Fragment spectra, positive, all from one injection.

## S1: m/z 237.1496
strong (>30%): 69.071 [C5H9+] 81.071 [C6H9+] 93.071 [C7H9+] 95.087 [C7H11+] 107.087 [C8H11+] 109.102 [C8H13+] 111.082 [C7H11O+] 119.087 [C9H11+] 121.102 123.082 133.102 135.082 135.118 [C10H15+] 137.097 [C9H13O+] 149.097 [C10H13O+] 151.113 [C10H15O+] 159.118 [C12H15+] 161.134 [C12H17+] 163.077 [C10H11O2+] 163.113 [C11H15O+] 175.149 [C13H19+] 177.092 [C11H13O2+] 177.129 [C12H17O+] 177.165 179.108 [C11H15O2+] 179.144 [C12H19O+] 219.176 237.150 [C14H21O3+ (precursor)]
Identity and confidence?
Ion formula C14H21O3+; adduct and structure open. Confidence 0.99. Retention 605 s.

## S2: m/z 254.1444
strong (>30%): 198.082 [C7H12N5S+] 254.145 [C11H20N5S+ (precursor)]
medium (5-30%): 57.071 [C4H9+] 69.071 [C5H9+] 81.071 [C6H9+] 83.087 [C6H11+] 93.071 [C7H9+] 95.087 [C7H11+] 107.087 [C8H11+] 109.103 [C8H13+] 111.045 111.082 119.087 121.102 123.082 133.102 135.082 135.118 137.097 149.134 159.118 177.129 193.124 195.103 195.140 199.085 205.124 221.155
Which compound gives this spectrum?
Best structure, with high confidence: Irgarol, CSc1nc(NC2CC2)nc(NC(C)(C)C)n1 (C11H19N5S, [M+H]+). Likely class: Triazines. Confidence 1.00. Retention 615 s.
Possible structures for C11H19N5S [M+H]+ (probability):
100% Irgarol, CSc1nc(NC2CC2)nc(NC(C)(C)C)n1
0% other

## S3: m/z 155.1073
strong (>30%): 67.056 [C5H7+] 71.087 [C5H11+] 85.030 [C4H5O2+] 95.087 [C7H11+] 109.102 [C8H13+]
medium (5-30%): 55.056 [C4H7+] 57.071 [C4H9+] 69.071 [C5H9+] 71.051 [C4H7O+] 72.939 81.035 [C5H5O+] 81.071 [C6H9+] 85.066 [C5H9O+] 90.949 91.056 [C7H7+] 93.071 [C7H9+] 95.050 [C6H7O+] 96.090 99.045 [C5H7O2+] 99.082 [C6H11O+] 109.066 [C7H9O+] 113.061 [C6H9O2+] 113.965 119.087 [C9H11+] 127.113 [C8H15O+] 131.975 137.097 [C9H13O+] 155.108 [C9H15O2+ (precursor)]
Best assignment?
Ion formula C9H15O2+; adduct and structure open. Confidence 1.00. Retention 619 s.
Possible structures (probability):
10% 5-pentyl-3H-furan-2-one, CCCCCC1=CCC(=O)O1 as [M+H]+
6% 4-oxononanoic acid, CCCCCC(=O)CCC(=O)O as [M+H-H2O]+
84% other

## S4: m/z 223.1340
strong (>30%): 81.071 [C6H9+] 93.071 [C7H9+] 95.087 [C7H11+] 107.087 [C8H11+] 111.045 [C6H7O2+] 113.965 121.102 123.082 125.061 [C7H9O2+] 131.975 135.118 [C10H15+] 139.077 [C8H11O2+] 141.960 145.102 149.097 [C10H13O+] 149.134 [C11H17+] 159.971 163.113 [C11H15O+] 177.129 [C12H17O+] 191.108 [C12H15O2+] 223.134 [C13H19O3+ (precursor)]
medium (5-30%): 69.071 [C5H9+] 109.066 [C7H9O+] 109.103 [C8H13+] 119.087 [C9H11+] 135.082 181.124 [C11H17O2+] 205.124 [C13H17O2+]
Which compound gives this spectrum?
Ion formula C13H19O3+; adduct and structure open. Confidence 1.00. Retention 622 s.

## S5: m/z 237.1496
strong (>30%): 67.056 [C5H7+] 69.071 [C5H9+] 81.071 [C6H9+] 83.087 [C6H11+] 93.071 [C7H9+] 95.087 [C7H11+] 107.087 [C8H11+] 109.102 [C8H13+] 119.087 [C9H11+] 121.102 123.082 133.102 135.082 135.118 [C10H15+] 137.097 [C9H13O+] 149.097 [C10H13O+] 149.134 [C11H17+] 159.118 [C12H15+] 163.113 [C11H15O+] 163.149 [C12H19+] 177.093 [C11H13O2+] 177.129 [C12H17O+] 179.108 [C11H15O2+] 205.124 [C13H17O2+] 219.140 [C14H19O2+] 237.151 [C14H21O3+ (precursor)]
medium (5-30%): 131.087 [C10H11+] 161.134 [C12H17+]
What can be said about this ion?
Ion formula C14H21O3+; adduct and structure open. Confidence 1.00. Retention 627 s.

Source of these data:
Listed for the study as a whole: Synechococcus, environmental samples
Acquired on: Q Exactive
Sample metadata: method: Pos mode, MS2
Data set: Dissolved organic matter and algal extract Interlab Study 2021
